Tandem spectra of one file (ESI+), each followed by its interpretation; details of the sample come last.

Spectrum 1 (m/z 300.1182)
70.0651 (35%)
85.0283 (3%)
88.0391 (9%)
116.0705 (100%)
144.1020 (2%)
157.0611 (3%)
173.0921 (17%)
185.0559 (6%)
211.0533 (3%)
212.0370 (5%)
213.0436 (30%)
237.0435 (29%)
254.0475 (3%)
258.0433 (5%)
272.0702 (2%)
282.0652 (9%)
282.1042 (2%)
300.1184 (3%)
Likely formula C12H17N3O6 ([M+H]+, ion C12H18N3O6+). Retention time: 7.7 min.
Peaks:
  m/z 70.0651 C4H8N+
  m/z 88.0391 C3H6NO2+
  m/z 116.0705 C5H10NO2+
  m/z 173.0921 C7H13N2O3+
  m/z 185.0559 C7H9N2O4+
  m/z 300.1184 precursor

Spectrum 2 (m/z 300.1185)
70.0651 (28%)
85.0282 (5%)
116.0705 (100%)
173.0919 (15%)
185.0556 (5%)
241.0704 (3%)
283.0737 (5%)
The ion is C12H18N3O6+. Retention time: 7.8 min.
Peaks:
  m/z 70.0651 C4H8N+
  m/z 85.0282 C4H5O2+
  m/z 116.0705 C5H10NO2+
  m/z 173.0919 C7H13N2O3+
  m/z 185.0556 C7H9N2O4+

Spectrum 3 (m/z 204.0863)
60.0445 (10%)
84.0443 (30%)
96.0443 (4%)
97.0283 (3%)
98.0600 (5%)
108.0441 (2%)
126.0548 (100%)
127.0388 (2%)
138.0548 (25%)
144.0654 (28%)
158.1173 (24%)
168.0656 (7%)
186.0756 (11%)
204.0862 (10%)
C8H15NO6, seen as [M+H-H2O]+. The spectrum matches N-acetylglucosamine, CC(=O)NC1C(O)OC(CO)C(O)C1O (MSI level 2). Ambiguous: N-Acetyl-D-Mannosamine (CC(=O)NC(C=O)C(O)C(O)C(O)CO) fits too. Belongs to Organic oxygen compounds / Organooxygen compounds. Retention time: 7.5 min.
Peaks:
  m/z 60.0445 C2H6NO+
  m/z 84.0443 C4H6NO+
  m/z 96.0443 C5H6NO+
  m/z 97.0283 C5H5O2+
  m/z 98.0600 C5H8NO+
  m/z 108.0441 C6H6NO+ loss of C2H8O4
  m/z 126.0548 C6H8NO2+ loss of C2H6O3
  m/z 127.0388 C6H7O3+ loss of C2H7NO2
  m/z 138.0548 C7H8NO2+ loss of CH6O3
  m/z 144.0654 C6H10NO3+ loss of C2H4O2
  m/z 168.0656 C8H10NO3+ loss of 2 H2O
  m/z 186.0756 C8H12NO4+ loss of H2O
  m/z 204.0862 precursor

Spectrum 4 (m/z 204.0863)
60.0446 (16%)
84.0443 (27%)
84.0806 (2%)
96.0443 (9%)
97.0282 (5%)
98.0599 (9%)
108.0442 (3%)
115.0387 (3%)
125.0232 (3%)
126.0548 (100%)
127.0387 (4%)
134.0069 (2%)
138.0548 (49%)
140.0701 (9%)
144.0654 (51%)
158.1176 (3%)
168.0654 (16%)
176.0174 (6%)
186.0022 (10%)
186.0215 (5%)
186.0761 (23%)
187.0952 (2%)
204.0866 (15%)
The ion is C8H14NO5+. Likely class: Organooxygen compounds. May be an in-source fragment. Retention time: 7.4 min.
Peaks:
  m/z 60.0446 C2H6NO+
  m/z 84.0443 C4H6NO+
  m/z 96.0443 C5H6NO+
  m/z 97.0282 C5H5O2+
  m/z 98.0599 C5H8NO+
  m/z 126.0548 C6H8NO2+ loss of C2H6O3
  m/z 138.0548 C7H8NO2+ loss of CH6O3
  m/z 140.0701 C7H10NO2+ loss of CH2O2 + H2O
  m/z 144.0654 C6H10NO3+ loss of C2H4O2
  m/z 168.0654 C8H10NO3+ loss of 2 H2O
  m/z 186.0761 C8H12NO4+ loss of H2O
  m/z 204.0866 precursor

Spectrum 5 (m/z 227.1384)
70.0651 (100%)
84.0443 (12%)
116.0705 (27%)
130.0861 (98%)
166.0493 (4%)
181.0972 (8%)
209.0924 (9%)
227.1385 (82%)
Likely formula C11H18N2O3 ([M+H]+, ion C11H19N2O3+). Likely class: Carboxylic acids and derivatives. Retention time: 7.8 min.
Peaks:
  m/z 70.0651 C4H8N+
  m/z 84.0443 C4H6NO+
  m/z 116.0705 C5H10NO2+
  m/z 130.0861 C6H12NO2+ loss of C5H7NO
  m/z 181.0972 C9H13N2O2+ loss of C2H6O
  m/z 227.1385 precursor

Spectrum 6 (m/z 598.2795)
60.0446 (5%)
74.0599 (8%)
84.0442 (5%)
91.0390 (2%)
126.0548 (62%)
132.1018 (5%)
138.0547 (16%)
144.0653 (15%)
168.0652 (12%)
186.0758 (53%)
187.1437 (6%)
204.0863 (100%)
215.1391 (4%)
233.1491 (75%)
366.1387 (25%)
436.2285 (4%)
Likely formula C24H43N3O14 ([M+H]+, ion C24H44N3O14+). Likely class: Organooxygen compounds. Retention time: 7.6 min.
Possible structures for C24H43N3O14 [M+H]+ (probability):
  CCC(C)C(NC(=O)C(N)C(C)OC1OC(CO)C(O)C(OC2OC(CO)C(O)C(O)C2O)C1NC(C)=O)C(=O)O (in silico) 0.08
  CC(=O)NC1C(OC(C)C(N)C(=O)NC(CC(C)C)C(=O)O)OC(CO)C(O)C1OC1OC(CO)C(O)C(O)C1O (in silico) 0.04
  not listed 0.88
Peaks:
  m/z 60.0446 C2H6NO+
  m/z 74.0599 C3H8NO+
  m/z 84.0442 C4H6NO+
  m/z 126.0548 C6H8NO2+
  m/z 132.1018 C6H14NO2+
  m/z 138.0547 C7H8NO2+
  m/z 144.0653 C6H10NO3+
  m/z 168.0652 C8H10NO3+
  m/z 186.0758 C8H12NO4+
  m/z 187.1437 C9H19N2O2+
  m/z 204.0863 C8H14NO5+
  m/z 215.1391 C10H19N2O3+
  m/z 233.1491 C10H21N2O4+
  m/z 366.1387 C14H24NO10+

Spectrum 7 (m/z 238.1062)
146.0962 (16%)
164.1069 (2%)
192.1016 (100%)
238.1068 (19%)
Likely formula C12H15NO4 ([M+H]+, ion C12H16NO4+). Likely class: Carboxylic acids and derivatives. Retention time: 7.6 min.
Possible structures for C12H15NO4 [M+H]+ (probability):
  1-carboxyethylphenylalanine, CC(NC(Cc1ccccc1)C(=O)O)C(=O)O 0.30
  not listed 0.70
Peaks:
  m/z 146.0962 C10H12N+ loss of C2H4O4
  m/z 192.1016 C11H14NO2+ loss of CH2O2
  m/z 238.1068 precursor

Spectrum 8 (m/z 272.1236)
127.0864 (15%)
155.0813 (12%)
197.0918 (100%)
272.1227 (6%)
Likely formula C11H17N3O5 ([M+H]+, ion C11H18N3O5+). Retention time: 7.5 min.
Peaks:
  m/z 127.0864 C6H11N2O+
  m/z 155.0813 C7H11N2O2+
  m/z 197.0918 C9H13N2O3+ loss of C2H5NO2
  m/z 272.1227 precursor

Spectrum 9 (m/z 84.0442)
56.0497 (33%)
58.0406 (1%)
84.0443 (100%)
The ion is C4H6NO+. May be an in-source fragment. Retention time: 7.8 min.
Peaks:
  m/z 56.0497 C3H6N+ loss of CO
  m/z 84.0443 precursor

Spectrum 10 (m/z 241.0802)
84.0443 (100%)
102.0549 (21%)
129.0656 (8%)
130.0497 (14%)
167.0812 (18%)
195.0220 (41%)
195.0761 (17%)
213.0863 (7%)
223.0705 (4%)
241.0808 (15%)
The ion is C10H13N2O5+. Retention time: 7.8 min.
Possible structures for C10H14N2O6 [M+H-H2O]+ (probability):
  PyroGlu-Glu, O=C(O)CCC(NC(=O)C1CCC(=O)N1)C(=O)O 0.21
  O=C(O)CCC1N=C(O)C(CCC(=O)O)N=C1O 0.04
  NC(CCC(=O)O)C(=O)N1C(=O)CCC1C(=O)O (in silico) 0.03
  not listed 0.72
Peaks:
  m/z 84.0443 C4H6NO+
  m/z 102.0549 C4H8NO2+
  m/z 129.0656 C5H9N2O2+
  m/z 130.0497 C5H8NO3+
  m/z 167.0812 C8H11N2O2+ loss of C2H2O3
  m/z 195.0761 C9H11N2O3+ loss of CH2O2
  m/z 213.0863 C9H13N2O4+ loss of CO
  m/z 241.0808 precursor

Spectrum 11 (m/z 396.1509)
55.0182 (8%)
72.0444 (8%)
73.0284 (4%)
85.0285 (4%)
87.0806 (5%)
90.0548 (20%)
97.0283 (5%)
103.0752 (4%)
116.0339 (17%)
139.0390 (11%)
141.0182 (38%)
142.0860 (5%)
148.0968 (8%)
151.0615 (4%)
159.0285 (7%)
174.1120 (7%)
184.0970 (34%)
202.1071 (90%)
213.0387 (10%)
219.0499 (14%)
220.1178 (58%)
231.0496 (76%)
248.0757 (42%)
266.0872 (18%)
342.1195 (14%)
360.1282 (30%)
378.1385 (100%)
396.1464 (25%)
Likely formula C15H25NO11 ([M+H]+, ion C15H26NO11+). Likely class: Organooxygen compounds. Retention time: 7.2 min.
Peaks:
  m/z 55.0182 C3H3O+
  m/z 72.0444 C3H6NO+
  m/z 73.0284 C3H5O2+
  m/z 87.0806 C5H11O+
  m/z 90.0548 C3H8NO2+
  m/z 97.0283 C5H5O2+
  m/z 116.0339 C4H6NO3+
  m/z 139.0390 C7H7O3+
  m/z 141.0182 C6H5O4+
  m/z 142.0860 C7H12NO2+
  m/z 148.0968 C6H14NO3+
  m/z 159.0285 C6H7O5+
  m/z 174.1120 C8H16NO3+
  m/z 184.0970 C9H14NO3+
  m/z 202.1071 C9H16NO4+
  m/z 213.0387 C9H9O6+
  m/z 219.0499 C8H11O7+
  m/z 220.1178 C9H18NO5+
  m/z 231.0496 C9H11O7+
  m/z 248.0757 C9H14NO7+
  m/z 266.0872 C9H16NO8+
  m/z 360.1282 C15H22NO9+ loss of 2 H2O
  m/z 378.1385 C15H24NO10+ loss of H2O
  m/z 396.1464 precursor

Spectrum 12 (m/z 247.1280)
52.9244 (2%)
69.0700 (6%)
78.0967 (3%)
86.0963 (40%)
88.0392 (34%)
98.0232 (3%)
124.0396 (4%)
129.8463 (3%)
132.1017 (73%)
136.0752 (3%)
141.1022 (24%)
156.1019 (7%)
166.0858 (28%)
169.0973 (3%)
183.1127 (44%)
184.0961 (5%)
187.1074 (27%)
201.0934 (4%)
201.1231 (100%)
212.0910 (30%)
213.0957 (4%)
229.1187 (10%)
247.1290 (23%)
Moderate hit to aspartylleucine, CC(C)CC(NC(=O)C(N)CC(=O)O)C(=O)O; C10H18N2O5 as [M+H]+. The formula is firmer than the structure. Retention time: 7.6 min.
Peaks:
  m/z 69.0700 C5H9+
  m/z 86.0963 C5H12N+
  m/z 88.0392 C3H6NO2+
  m/z 98.0232 C4H4NO2+
  m/z 124.0396 C6H6NO2+
  m/z 132.1017 C6H14NO2+
  m/z 141.1022 C7H13N2O+
  m/z 156.1019 C8H14NO2+ loss of C2H5NO3
  m/z 166.0858 C9H12NO2+ loss of CH7NO3
  m/z 169.0973 C8H13N2O2+ loss of C2H6O3
  m/z 183.1127 C9H15N2O2+ loss of CH2O2 + H2O
  m/z 184.0961 C9H14NO3+ loss of CH5NO2
  m/z 187.1074 C8H15N2O3+ loss of C2H4O2
  m/z 201.1231 C9H17N2O3+ loss of CH2O2
  m/z 212.0910 C10H14NO4+ loss of H2O + NH3
  m/z 229.1187 C10H17N2O4+ loss of H2O
  m/z 247.1290 precursor

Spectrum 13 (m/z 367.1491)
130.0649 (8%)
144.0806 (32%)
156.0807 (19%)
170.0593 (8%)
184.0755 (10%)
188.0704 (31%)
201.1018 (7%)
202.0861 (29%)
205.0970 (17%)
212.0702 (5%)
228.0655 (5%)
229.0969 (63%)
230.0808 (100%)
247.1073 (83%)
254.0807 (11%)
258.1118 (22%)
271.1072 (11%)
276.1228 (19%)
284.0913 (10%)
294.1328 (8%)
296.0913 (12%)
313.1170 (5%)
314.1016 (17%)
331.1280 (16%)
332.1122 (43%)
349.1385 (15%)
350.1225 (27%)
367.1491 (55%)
The ion is C17H23N2O7+. Retention time: 7.4 min.
Peaks:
  m/z 130.0649 C9H8N+
  m/z 144.0806 C10H10N+
  m/z 156.0807 C11H10N+
  m/z 170.0593 C11H8NO+
  m/z 184.0755 C12H10NO+
  m/z 188.0704 C11H10NO2+
  m/z 201.1018 C12H13N2O+
  m/z 202.0861 C12H12NO2+
  m/z 205.0970 C11H13N2O2+
  m/z 229.0969 C13H13N2O2+
  m/z 230.0808 C13H12NO3+
  m/z 247.1073 C13H15N2O3+
  m/z 254.0807 C15H12NO3+
  m/z 258.1118 C15H16NO3+
  m/z 271.1072 C15H15N2O3+ loss of C2H8O4
  m/z 276.1228 C15H18NO4+ loss of C2H5NO3
  m/z 284.0913 C16H14NO4+ loss of CH9NO3
  m/z 294.1328 C15H20NO5+ loss of C2H3NO2
  m/z 296.0913 C17H14NO4+ loss of H9NO3
  m/z 313.1170 C17H17N2O4+ loss of 3 H2O
  m/z 314.1016 C17H16NO5+ loss of 2 H2O + NH3
  m/z 331.1280 C17H19N2O5+ loss of 2 H2O
  m/z 332.1122 C17H18NO6+ loss of H2O + NH3
  m/z 349.1385 C17H21N2O6+ loss of H2O
  m/z 350.1225 C17H20NO7+ loss of NH3
  m/z 367.1491 precursor

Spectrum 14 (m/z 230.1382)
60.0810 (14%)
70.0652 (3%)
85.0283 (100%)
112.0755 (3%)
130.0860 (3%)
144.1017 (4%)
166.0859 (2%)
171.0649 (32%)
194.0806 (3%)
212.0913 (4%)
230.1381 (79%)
Lipid: CAR 4:1 (C11H19NO4, [M+H]+). Retention time: 7.8 min.
Peaks:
  m/z 60.0810 C3H10N+
  m/z 85.0283 C4H5O2+
  m/z 171.0649 C8H11O4+ loss of C3H9N
  m/z 230.1381 precursor

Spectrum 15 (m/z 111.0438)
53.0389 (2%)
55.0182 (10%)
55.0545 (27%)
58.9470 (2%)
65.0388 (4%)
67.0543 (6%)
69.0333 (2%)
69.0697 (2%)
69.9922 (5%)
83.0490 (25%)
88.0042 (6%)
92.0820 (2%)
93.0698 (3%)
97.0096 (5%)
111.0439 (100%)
The ion is C6H7O2+. Retention time: 7.5 min.
Peaks:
  m/z 53.0389 C4H5+ loss of C2H2O2
  m/z 55.0182 C3H3O+ loss of C3H4O
  m/z 55.0545 C4H7+ loss of C2O2
  m/z 65.0388 C5H5+ loss of CH2O2
  m/z 67.0543 C5H7+ loss of CO2
  m/z 69.0333 C4H5O+ loss of C2H2O
  m/z 83.0490 C5H7O+ loss of CO
  m/z 111.0439 precursor

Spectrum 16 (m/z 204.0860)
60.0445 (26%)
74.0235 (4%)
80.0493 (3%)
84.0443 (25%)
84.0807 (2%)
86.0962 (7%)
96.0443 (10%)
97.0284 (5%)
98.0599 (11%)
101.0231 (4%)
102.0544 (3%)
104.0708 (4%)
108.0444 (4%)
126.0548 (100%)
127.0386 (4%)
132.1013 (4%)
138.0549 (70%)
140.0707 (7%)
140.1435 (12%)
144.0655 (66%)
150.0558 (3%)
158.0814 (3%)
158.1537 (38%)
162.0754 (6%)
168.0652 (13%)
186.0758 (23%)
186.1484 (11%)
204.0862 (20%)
The ion is C8H14NO5+. Likely class: Organooxygen compounds. Retention time: 7.7 min.
Peaks:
  m/z 60.0445 C2H6NO+
  m/z 74.0235 C2H4NO2+
  m/z 84.0443 C4H6NO+
  m/z 86.0962 C5H12N+
  m/z 96.0443 C5H6NO+
  m/z 97.0284 C5H5O2+
  m/z 98.0599 C5H8NO+
  m/z 101.0231 C4H5O3+
  m/z 126.0548 C6H8NO2+ loss of C2H6O3
  m/z 138.0549 C7H8NO2+ loss of CH6O3
  m/z 140.0707 C7H10NO2+ loss of CH2O2 + H2O
  m/z 144.0655 C6H10NO3+ loss of C2H4O2
  m/z 162.0754 C6H12NO4+ loss of C2H2O
  m/z 168.0652 C8H10NO3+ loss of 2 H2O
  m/z 186.0758 C8H12NO4+ loss of H2O
  m/z 204.0862 precursor

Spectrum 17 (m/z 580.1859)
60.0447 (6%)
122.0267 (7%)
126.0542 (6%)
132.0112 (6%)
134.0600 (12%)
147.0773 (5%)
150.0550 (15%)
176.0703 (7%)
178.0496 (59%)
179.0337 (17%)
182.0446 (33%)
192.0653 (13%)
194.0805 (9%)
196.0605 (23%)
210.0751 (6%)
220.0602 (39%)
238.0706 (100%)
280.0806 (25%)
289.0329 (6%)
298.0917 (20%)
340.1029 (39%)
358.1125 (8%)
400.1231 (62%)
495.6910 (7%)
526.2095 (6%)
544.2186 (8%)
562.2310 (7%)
The ion is C23H34NO16+. Likely class: Carboxylic acids and derivatives. Retention time: 7.5 min.
Peaks:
  m/z 60.0447 C2H6NO+
  m/z 126.0542 C6H8NO2+
  m/z 134.0600 C8H8NO+
  m/z 150.0550 C8H8NO2+
  m/z 176.0703 C10H10NO2+
  m/z 178.0496 C9H8NO3+
  m/z 179.0337 C9H7O4+
  m/z 182.0446 C8H8NO4+
  m/z 192.0653 C10H10NO3+
  m/z 194.0805 C10H12NO3+
  m/z 196.0605 C9H10NO4+
  m/z 210.0751 C10H12NO4+
  m/z 220.0602 C11H10NO4+
  m/z 238.0706 C11H12NO5+
  m/z 280.0806 C13H14NO6+
  m/z 289.0329 C14H9O7+
  m/z 298.0917 C13H16NO7+
  m/z 340.1029 C15H18NO8+
  m/z 358.1125 C15H20NO9+
  m/z 400.1231 C17H22NO10+

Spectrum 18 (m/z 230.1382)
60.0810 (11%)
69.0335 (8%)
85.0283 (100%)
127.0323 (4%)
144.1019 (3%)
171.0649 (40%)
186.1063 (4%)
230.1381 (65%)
[M+H]+ of CAR 4:1, C11H19NO4 (rule-based lipid annotation). Retention time: 7.6 min.
Peaks:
  m/z 60.0810 C3H10N+
  m/z 69.0335 C4H5O+
  m/z 85.0283 C4H5O2+
  m/z 171.0649 C8H11O4+ loss of C3H9N
  m/z 230.1381 precursor

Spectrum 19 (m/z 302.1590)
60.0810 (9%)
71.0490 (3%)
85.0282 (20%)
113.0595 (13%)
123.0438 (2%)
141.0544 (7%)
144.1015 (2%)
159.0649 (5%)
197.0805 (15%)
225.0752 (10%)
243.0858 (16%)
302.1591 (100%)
Fragments are those of a acylcarnitine. Mass fits CAR 7:2;O2, C14H23NO6, as [M+H]+. Retention time: 7.8 min.
Peaks:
  m/z 60.0810 C3H10N+
  m/z 71.0490 C4H7O+
  m/z 85.0282 C4H5O2+
  m/z 113.0595 C6H9O2+
  m/z 123.0438 C7H7O2+
  m/z 141.0544 C7H9O3+
  m/z 144.1015 C7H14NO2+
  m/z 159.0649 C7H11O4+
  m/z 197.0805 C10H13O4+
  m/z 225.0752 C11H13O5+ loss of C3H11NO
  m/z 243.0858 C11H15O6+ loss of C3H9N
  m/z 302.1591 precursor

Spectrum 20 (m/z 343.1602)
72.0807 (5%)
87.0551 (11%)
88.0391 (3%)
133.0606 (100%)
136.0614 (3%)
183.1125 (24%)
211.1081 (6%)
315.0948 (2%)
Likely formula C14H22N4O6 ([M+H]+, ion C14H23N4O6+). Retention time: 7.4 min.
Peaks:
  m/z 72.0807 C4H10N+
  m/z 87.0551 C3H7N2O+
  m/z 133.0606 C4H9N2O3+
  m/z 183.1125 C9H15N2O2+
  m/z 211.1081 C10H15N2O3+

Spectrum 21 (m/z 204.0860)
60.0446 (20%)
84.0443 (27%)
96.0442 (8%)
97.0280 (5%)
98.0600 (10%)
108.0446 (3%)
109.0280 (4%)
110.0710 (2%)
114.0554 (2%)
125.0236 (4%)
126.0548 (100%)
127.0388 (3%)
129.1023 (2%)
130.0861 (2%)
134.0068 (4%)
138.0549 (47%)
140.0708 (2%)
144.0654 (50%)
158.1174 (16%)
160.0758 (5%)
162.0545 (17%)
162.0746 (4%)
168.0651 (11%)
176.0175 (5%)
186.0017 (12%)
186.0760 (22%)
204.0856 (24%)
The ion is C8H14NO5+. Likely class: Organooxygen compounds. Retention time: 7.3 min.
Peaks:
  m/z 60.0446 C2H6NO+
  m/z 84.0443 C4H6NO+
  m/z 96.0442 C5H6NO+
  m/z 97.0280 C5H5O2+
  m/z 98.0600 C5H8NO+
  m/z 126.0548 C6H8NO2+ loss of C2H6O3
  m/z 138.0549 C7H8NO2+ loss of CH6O3
  m/z 144.0654 C6H10NO3+ loss of C2H4O2
  m/z 168.0651 C8H10NO3+ loss of 2 H2O
  m/z 186.0760 C8H12NO4+ loss of H2O
  m/z 204.0856 precursor

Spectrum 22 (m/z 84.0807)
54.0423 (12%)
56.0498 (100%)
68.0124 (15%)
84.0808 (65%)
Likely formula C5H9N ([M+H]+, ion C5H10N+). Retention time: 7.4 min.
Possible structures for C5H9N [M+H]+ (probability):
  1-methyl-1-azaspiro[2.2]pentane, CN1CC12CC2 0.07
  2-Methylbutyronitrile, CCC(C)C#N 0.05
  N-ethylcyclopropen-1-amine, CCNC1=CC1 0.04
  not listed 0.84
Peaks:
  m/z 56.0498 C3H6N+ loss of C2H4
  m/z 84.0808 precursor

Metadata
Organism: Homo sapiens
Method: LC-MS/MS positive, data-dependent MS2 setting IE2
Material: meconium
Dataset: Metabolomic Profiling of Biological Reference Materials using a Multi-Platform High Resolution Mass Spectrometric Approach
